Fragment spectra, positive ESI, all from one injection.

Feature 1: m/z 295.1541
91.0543,52 C7H7+; 117.0699,50 C9H9+ loss of C7H14O5; 121.1012,88 C9H13+ loss of C7H10O5; 148.1121,77;
189.1275,45 C13H17O+ loss of C3H6O4; 191.1067,50 C12H15O2+ loss of C4H8O3; 231.1381,100 C15H19O2+ loss of CH2O2 + H2O; 259.1331,68 C16H19O3+ loss of 2 H2O;
277.1441,73 C16H21O4+ loss of H2O; 295.1552,47 C16H23O5+ (precursor)
Call: Likely formula C16H22O5 ([M+H]+, ion C16H23O5+). Estimated probability 0.90. Retention time: 6.9 min.

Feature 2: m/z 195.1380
93.0699,19 C7H9+ loss of C5H10O2; 107.0855,25 C8H11+ loss of C4H8O2; 111.0805,15 C7H11O+ loss of C5H8O; 119.0856,24 C9H11+ loss of C3H8O2;
121.1012,87 C9H13+ loss of C3H6O2; 135.1169,25 C10H15+ loss of C2H4O2; 137.0962,100 C9H13O+ loss of C3H6O; 149.1326,29 C11H17+ loss of CH2O2;
177.1275,42 C12H17O+ loss of H2O; 195.1378,44 C12H19O2+ (precursor)
Call: Ion formula C12H19O2+; adduct and structure open. Estimated probability 1.00. Retention time: 6.8 min.

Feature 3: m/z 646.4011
89.0598,21 C4H9O2+; 97.1013,7 C7H13+; 107.0855,2; 125.0962,7 C8H13O+;
133.0860,10 C6H13O3+; 197.1172,3; 215.1281,100 C11H19O4+; 259.1542,14 C13H23O5+;
303.1803,8 C15H27O6+; 347.2067,3
Call: Likely formula C29H56O14 ([M+NH4]+, ion C29H60NO14+). Estimated probability 0.99. Retention time: 6.8 min.
Ranked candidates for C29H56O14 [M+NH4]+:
  O=C(O)CCCCCCCC(=O)OCCOCCOCCOCCOCCOCCOCCOCCOCCOCCO (in silico): 0.16
  not listed: 0.84

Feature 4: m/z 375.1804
107.0857,33 C8H11+; 109.0650,27 C7H9O+; 119.0856,33 C9H11+; 159.1169,27 C12H15+;
171.1166,28 C13H15+; 283.1695,30 C19H23O2+ loss of C2H4O4; 311.1644,35 C20H23O3+ loss of CH2O2 + H2O; 329.1753,39 C20H25O4+ loss of CH2O2;
357.1702,47 C21H25O5+ loss of H2O; 375.1805,100 C21H27O6+ (precursor)
Call: Ion formula C21H27O6+; adduct and structure open. Estimated probability 0.99. Retention time: 6.9 min.

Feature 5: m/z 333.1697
107.0856,36 C8H11+; 119.0855,33 C9H11+; 145.1013,42 C11H13+ loss of C8H12O5; 157.1013,38 C12H13+ loss of C7H12O5;
171.1167,36 C13H15+ loss of C6H10O5; 227.1430,39 C16H19O+ loss of C3H6O4; 269.1537,65 C18H21O2+ loss of CH2O2 + H2O; 287.1644,62 C18H23O3+ loss of CH2O2;
315.1595,77 C19H23O4+ loss of H2O; 333.1699,100 C19H25O5+ (precursor)
Call: Ion formula C19H25O5+; adduct and structure open. Estimated probability 1.00. Retention time: 6.9 min.

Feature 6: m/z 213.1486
107.0856,19 C8H11+ loss of C4H10O3; 109.1012,36 C8H13+ loss of C4H8O3; 111.0805,17 C7H11O+ loss of C5H10O2; 119.0856,21 C9H11+ loss of C3H10O3;
121.1012,71 C9H13+ loss of C3H8O3; 135.1168,16 C10H15+ loss of C2H6O3; 137.0962,100 C9H13O+ loss of C3H8O2; 149.1326,47 C11H17+ loss of CH2O2 + H2O;
177.1275,52 C12H17O+ loss of 2 H2O; 195.1380,48 C12H19O2+ loss of H2O
Call: Likely formula C12H20O3 ([M+H]+, ion C12H21O3+). Estimated probability 0.94. Retention time: 6.8 min.

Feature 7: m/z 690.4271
87.0442,3; 89.0598,25 C4H9O2+; 97.1013,7 C7H13+; 125.0962,8 C8H13O+;
133.0860,11 C6H13O3+; 177.1121,3; 215.1281,100 C11H19O4+; 259.1543,13 C13H23O5+;
303.1803,8 C15H27O6+; 347.2068,3
Call: Likely formula C31H60O15 ([M+NH4]+, ion C31H64NO15+). Estimated probability 0.98. Retention time: 6.9 min.
Ranked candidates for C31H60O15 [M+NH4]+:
  O=C(O)CCCCCCCC(=O)OCCOCCOCCOCCOCCOCCOCCOCCOCCOCCOCCO (in silico): 0.20
  not listed: 0.80

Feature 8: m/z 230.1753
109.1012,6 C8H13+ loss of C4H11NO3; 111.0805,6 C7H11O+ loss of C5H13NO2; 119.0856,9 C9H11+ loss of C3H13NO3; 121.1012,34 C9H13+ loss of C3H11NO3;
135.1168,7 C10H15+ loss of C2H9NO3; 137.0962,37 C9H13O+ loss of C3H11NO2; 149.1326,24 C11H17+ loss of CH7NO3; 177.1275,49 C12H17O+ loss of 2 H2O + NH3;
195.1380,100 C12H19O2+ loss of H2O + NH3; 213.1485,11 C12H21O3+ loss of NH3
Call: Likely formula C12H20O3 ([M+NH4]+, ion C12H24NO3+). Estimated probability 0.97. Retention time: 6.8 min.

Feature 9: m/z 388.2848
79.0545,3 C6H7+; 93.0699,3 C7H9+; 107.0856,5 C8H11+; 119.0856,3 C9H11+;
121.1011,3 C9H13+; 147.1169,2 C11H15+; 321.1332,2; 342.2794,41 C23H36NO+ loss of CH2O2;
353.1598,3; 388.2853,100 C24H38NO3+ (precursor)
Call: Likely formula C24H37NO3 ([M+H]+, ion C24H38NO3+). Estimated probability 0.86. Retention time: 6.9 min.

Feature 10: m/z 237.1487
119.0856,17 C9H11+ loss of C5H10O3; 123.0805,24 C8H11O+ loss of C6H10O2; 135.1168,17 C10H15+ loss of C4H6O3; 137.0961,40 C9H13O+ loss of C5H8O2;
159.1169,48 C12H15+ loss of C2H6O3; 161.0962,18 C11H13O+ loss of C3H8O2; 177.1274,28 C12H17O+ loss of C2H4O2; 179.1067,100 C11H15O2+ loss of C3H6O;
219.1381,15 C14H19O2+ loss of H2O; 237.1481,25 C14H21O3+ (precursor)
Call: Likely formula C14H20O3 ([M+H]+, ion C14H21O3+). Estimated probability 0.86. Retention time: 6.9 min.
Ranked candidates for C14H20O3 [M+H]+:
  CC(=O)C=C(C)C12OOC(C=C1C)CC2(C)C: 0.39
  CC(=O)C=C(C)C12OC1(C)C1OC1CC2(C)C: 0.07
  CC(=O)C=CC12OC1(C)C1(CCC2(C)C)CO1: 0.05
  not listed: 0.49

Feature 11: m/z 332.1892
127.0576,14 C7H11S+; 167.0890,21 C10H15S+ loss of C6H15NO4; 169.1046,50 C10H17S+ loss of C6H13NO4; 184.1155,30 C10H18NS+ loss of C6H12O4;
186.1311,15 C10H20NS+ loss of C6H10O4; 198.1489,22 C11H20NO2+ loss of C5H10O2S; 202.1260,46 C10H20NOS+ loss of C6H10O3; 248.1317,100 C11H22NO3S+ loss of C5H8O;
270.1885,11 C15H28NOS+ loss of CH2O3; 296.1680,17 C16H26NO2S+ loss of 2 H2O
Call: Likely formula C16H29NO4S ([M+H]+, ion C16H30NO4S+). Estimated probability 0.91. Retention time: 6.9 min.

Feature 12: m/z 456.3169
81.0700,9 C6H9+; 89.0598,30 C4H9O2+; 93.0699,10 C7H9+; 121.1012,19 C9H13+;
133.0860,15 C6H13O3+; 139.1118,38 C9H15O+; 183.1380,100 C11H19O2+; 201.1485,15 C11H21O3+;
245.1749,12 C13H25O4+; 421.2795,13 C21H41O8+ loss of H2O + NH3
Call: Likely formula C21H42O9 ([M+NH4]+, ion C21H46NO9+). Estimated probability 0.99. Retention time: 6.9 min.
Ranked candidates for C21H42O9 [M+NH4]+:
  O=C(CCCCCCCCO)OCCOCCOCCOCCOCCOCCO (in silico): 0.07
  O=C(O)CCCCCCCCOCCOCCOCCOCCOCCOCCO (in silico): 0.03
  not listed: 0.90

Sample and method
Source given for the study: environmental samples
Mass spectrometer: Q Exactive
Study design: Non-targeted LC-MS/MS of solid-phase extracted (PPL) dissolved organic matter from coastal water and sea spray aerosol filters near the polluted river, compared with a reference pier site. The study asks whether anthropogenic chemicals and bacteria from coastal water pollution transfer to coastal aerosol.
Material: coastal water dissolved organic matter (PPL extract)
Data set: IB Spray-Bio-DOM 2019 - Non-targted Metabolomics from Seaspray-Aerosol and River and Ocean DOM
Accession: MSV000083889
